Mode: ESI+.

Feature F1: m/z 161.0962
strong (>30%): 161.0966 [C11H13O+ (precursor)]
medium (5-30%): 143.0860 [C11H11+ (H2O lost)] 133.0652 [C9H9O+ (C2H4 lost)] 105.0706 [C8H9+ (C3H4O lost)] 133.1017 [C10H13+ (CO lost)] 133.0289
weak (<5%): 119.0862 [C9H11+ (C2H2O lost)] 101.0605 128.0626 [C10H8+•] 91.0551 [C7H7+ (C4H6O lost)] 105.0342 [C7H5O+ (C4H8 lost)] 87.0449 119.0691 117.0705 [C9H9+ (C2H4O lost)] 133.0763 118.0660 129.0552 146.0734 [C10H10O+•]
ID: Ion formula probably C11H13O+. Estimated probability 0.81. tR 12.1 min.

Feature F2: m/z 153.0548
strong (>30%): 135.0445 [C8H7O2+ (H2O lost)] 111.0811 93.0706
medium (5-30%): 107.0862 95.0499 [C6H7O+ (C2H2O2 lost)] 153.0551 [C8H9O3+ (precursor)] 111.0446 [C6H7O2+ (C2H2O lost)] 125.0603 [C7H9O2+ (CO lost)] 135.0813 79.0551 [C6H7+ (C2H2O3 lost)] 107.0499 [C7H7O+ (CH2O2 lost)] 125.0966 93.0343 [C6H5O+ (C2H4O2 lost)]
weak (<5%): 91.0550 [C7H7+ (CH2O3 lost)] 97.0292 [C5H5O2+ (C3H4O lost)] 109.1019 97.0656 135.1173
ID: The ion is C8H9O3+. Estimated probability 1.00. tR 12.2 min.

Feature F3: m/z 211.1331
strong (>30%): 151.1122 [C10H15O+ (C2H4O2 lost)] 105.0341 [C7H5O+] 147.1172 [C11H15+ (CH2O2 + H2O lost)] 119.0861 [C9H11+ (C3H8O3 lost)] 169.0864 [C9H13O3+ (C3H6 lost)] 133.1016 [C10H13+ (C2H6O3 lost)] 193.1229 [C12H17O2+ (H2O lost)] 123.0810 [C8H11O+ (C4H8O2 lost)]
medium (5-30%): 107.0861 [C8H11+] 106.0658 165.0914 [C10H13O2+ (C2H6O lost)] 193.0502 121.1017 [C9H13+ (C3H6O3 lost)] 165.1278 [C11H17O+ (CH2O2 lost)] 95.0862 [C7H11+] 175.1123 [C12H15O+ (2 H2O lost)] 93.0706 [C7H9+] 109.1018 [C8H13+]
ID: The ion is C12H19O3+. Possibly formed in the source. Estimated probability 1.00. tR 12.3 min.

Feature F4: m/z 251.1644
strong (>30%): 205.1230 [C13H17O2+ (C2H6O lost)] 187.1490 [C14H19+ (CH2O2 + H2O lost)] 81.0708 [C6H9+] 233.1543 [C15H21O2+ (H2O lost)] 145.1018 [C11H13+] 107.0862 [C8H11+] 147.0558 105.0706 [C8H9+] 159.1174 [C12H15+ (C3H8O3 lost)] 193.0844 233.1180 131.0860 [C10H11+] 93.0707 [C7H9+] 119.0861 [C9H11+] 95.0500 [C6H7O+] 95.0863 [C7H11+] 133.1018 [C10H13+] 123.0810 [C8H11O+]
ID: Ion C15H23O3+, likely [M+H]+ of C15H22O3; structure open. Estimated probability 0.85. tR 12.3 min.

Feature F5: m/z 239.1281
strong (>30%): 179.1072 [C11H15O2+ (C2H4O2 lost)] 175.1124 [C12H15O+ (CH2O2 + H2O lost)] 147.0445 165.0552 [C9H9O3+ (C4H10O lost)] 161.0966 [C11H13O+ (C2H6O3 lost)] 93.0706 [C7H9+] 133.1017 [C10H13+] 107.0862 [C8H11+] 177.0553 [C10H9O3+ (C3H10O lost)] 239.1283 [C13H19O4+ (precursor)] 109.0654 [C7H9O+] 123.0810 [C8H11O+] 193.1229 [C12H17O2+ (CH2O2 lost)]
medium (5-30%): 121.0653 [C8H9O+] 203.1074 [C13H15O2+ (2 H2O lost)] 69.0344 [C4H5O+] 137.0602 [C8H9O2+] 147.1173 [C11H15+ (C2H4O4 lost)]
ID: Ion C13H19O4+, likely [M+H]+ of C13H18O4; structure open. Estimated probability 0.75. tR 12.1 min.

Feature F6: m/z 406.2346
strong (>30%): 213.1601 [C11H21N2O2+] 169.1339 [C9H17N2O+] 86.0971 [C5H12N+]
medium (5-30%): 112.1126 [C7H14N+] 127.0870 [C6H11N2O+] 126.1282 [C8H16N+] 100.0763 [C5H10NO+] 197.1291 [C10H17N2O2+] 84.0815 [C5H10N+]
weak (<5%): 279.1711 [C15H23N2O3+] 101.0715 241.1553 84.0451 166.0867 124.1125 152.1074 120.0813
ID: Ion C21H32N3O5+, likely [M+H]+ of C21H31N3O5; structure open. Estimated probability 0.95. tR 12.2 min.

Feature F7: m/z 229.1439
strong (>30%): 147.1172 [C11H15+ (CH6O4 lost)] 151.1122 [C10H15O+ (C2H6O3 lost)] 101.0604 [C5H9O2+] 133.1016 [C10H13+ (C2H8O4 lost)] 119.0860 [C9H11+] 165.1279 [C11H17O+ (CH2O2 + H2O lost)] 193.1230 [C12H17O2+ (2 H2O lost)] 109.1018 [C8H13+]
medium (5-30%): 175.1123 [C12H15O+ (3 H2O lost)] 107.0861 [C8H11+] 69.0708 [C5H9+] 113.0602 [C6H9O2+] 123.0810 [C8H11O+] 121.1017 [C9H13+] 123.1173 [C9H15+] 99.0447 [C5H7O2+] 81.0707 [C6H9+] 169.1227 [C10H17O2+ (C2H4O2 lost)]
ID: Ion C12H21O4+, likely [M+H]+ of C12H20O4; structure open. Estimated probability 0.95. tR 12.2 min.

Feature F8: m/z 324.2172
strong (>30%): 86.0972 [C5H12N+] 133.1016 [C10H13+] 132.1024 [C6H14NO2+] 147.1173 [C11H15+] 175.1123 [C12H15O+]
medium (5-30%): 105.0705 [C8H9+] 131.0861 [C10H11+] 151.1122 [C10H15O+] 91.0550 [C7H7+] 193.1231 [C12H17O2+] 151.0759 149.0966 [C10H13O+] 93.0706 [C7H9+] 119.0861 [C9H11+] 260.2016 [C17H26NO+ (CH2O2 + H2O lost)] 278.2123 [C17H28NO2+ (CH2O2 lost)] 157.1017 109.0655 [C7H9O+]
ID: [M+H]+ of C18H29NO4. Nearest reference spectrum JA-L-Ile, CCC=CCC1C(=O)CCC1CC(=O)NC(C(=O)O)C(C)CC; the fit is partial, so an isomer is as likely. Class: Carboxylic acids and derivatives. tR 12.2 min.

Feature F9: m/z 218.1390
strong (>30%): 201.1130 [C10H17O4+ (NH3 lost)] 113.0604 [C6H9O2+] 155.1072 [C9H15O2+ (CH5NO2 lost)] 183.1023 [C10H15O3+ (H2O + NH3 lost)]
medium (5-30%): 137.0966 [C9H13O+ (CH7NO3 lost)] 175.0760 165.0917 [C10H13O2+ (2 H2O + NH3 lost)] 174.0851 156.0744 109.1019 [C8H13+] 95.0863 [C7H11+] 119.0862 [C9H11+ (CH9NO4 lost)] 111.0450 [C6H7O2+] 201.0565
weak (<5%): 173.0820 [C8H13O4+ (C2H7N lost)] 155.0714 [C8H11O3+ (C2H9NO lost)] 112.0481 160.0524
ID: The ion is C10H20NO4+. Estimated probability 1.00. tR 12.3 min.

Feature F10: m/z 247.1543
strong (>30%): 229.1436 [C12H21O4+ (H2O lost)] 147.1171 [C11H15+] 165.1277 [C11H17O+ (CH6O4 lost)]
medium (5-30%): 193.1229 [C12H17O2+ (3 H2O lost)] 175.1122 [C12H15O+ (H8O4 lost)] 107.0861 [C8H11+] 211.1332 [C12H19O3+ (2 H2O lost)] 123.1173 [C9H15+] 81.0706 [C6H9+] 157.1016 [C12H13+ (H10O5 lost)] 105.0705 [C8H9+] 121.1016 [C9H13+] 119.0860 [C9H11+] 91.0549 [C7H7+]
weak (<5%): 187.1123 133.1016 97.0654 183.1384
ID: Ion C12H23O5+, likely [M+H]+ of C12H22O5; structure open. Estimated probability 1.00. tR 12.3 min.
Structure candidates for C12H22O5 [M+H]+, most likely first: 3-hydroxydodecanedioic acid, O=C(O)CCCCCCCCC(O)CC(=O)O (0.43); 6-hydroxydodecanedioic acid, O=C(O)CCCCCC(O)CCCCC(=O)O (0.08); 5-hydroxydodecanedioic acid, O=C(O)CCCCCCC(O)CCCC(=O)O (0.05); something else (0.44)

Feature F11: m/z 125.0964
strong (>30%): 125.0966 [C8H13O+ (precursor)] 79.0551 [C6H7+ (C2H6O lost)] 107.0862 [C8H11+ (H2O lost)] 97.0655 [C6H9O+ (C2H4 lost)] 55.0553 [C4H7+ (C4H6O lost)] 81.0708 [C6H9+ (C2H4O lost)] 83.0500 [C5H7O+ (C3H6 lost)]
medium (5-30%): 69.0708 [C5H9+ (C3H4O lost)] 97.0292 54.0349 69.0345 [C4H5O+ (C4H8 lost)] 83.0865 [C6H11+ (C2H2O lost)] 55.0189 [C3H3O+ (C5H10 lost)] 84.0453 107.0499 97.0400 67.0552 [C5H7+ (C3H6O lost)] 91.0549 [C7H7+ (CH6O lost)]
ID: The ion is C8H13O+. Estimated probability 1.00. tR 12.3 min.

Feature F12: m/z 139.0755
strong (>30%): 93.0706 [C7H9+ (CH2O2 lost)] 95.0499 [C6H7O+ (C2H4O lost)] 139.0759 [C8H11O2+ (precursor)] 83.0500 [C5H7O+ (C3H4O lost)] 121.0654 [C8H9O+ (H2O lost)] 97.0655 [C6H9O+ (C2H2O lost)] 69.0708 [C5H9+ (C3H2O2 lost)] 121.0290 121.1018 121.0402 95.0863 [C7H11+ (CO2 lost)]
medium (5-30%): 79.0551 [C6H7+ (C2H4O2 lost)] 83.0863 [C6H11+ (C2O2 lost)] 55.0553 [C4H7+ (C4H4O2 lost)] 111.0811 [C7H11O+ (CO lost)] 91.0551 [C7H7+ (CH4O2 lost)] 111.0448 [C6H7O2+ (C2H4 lost)] 81.0707 [C6H9+ (C2H2O2 lost)]
ID: The ion is C8H11O2+. Estimated probability 1.00. tR 12.2 min.

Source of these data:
Source: Mus musculus
Mass spectrometer: Q-Exactive
Study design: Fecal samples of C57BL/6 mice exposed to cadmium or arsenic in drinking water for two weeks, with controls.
Sample: method: nanoLC Q-Exactive positive DDA; material: feces; medium: drinking water; strain: C57BL/6; time: 2 weeks exposure
Project: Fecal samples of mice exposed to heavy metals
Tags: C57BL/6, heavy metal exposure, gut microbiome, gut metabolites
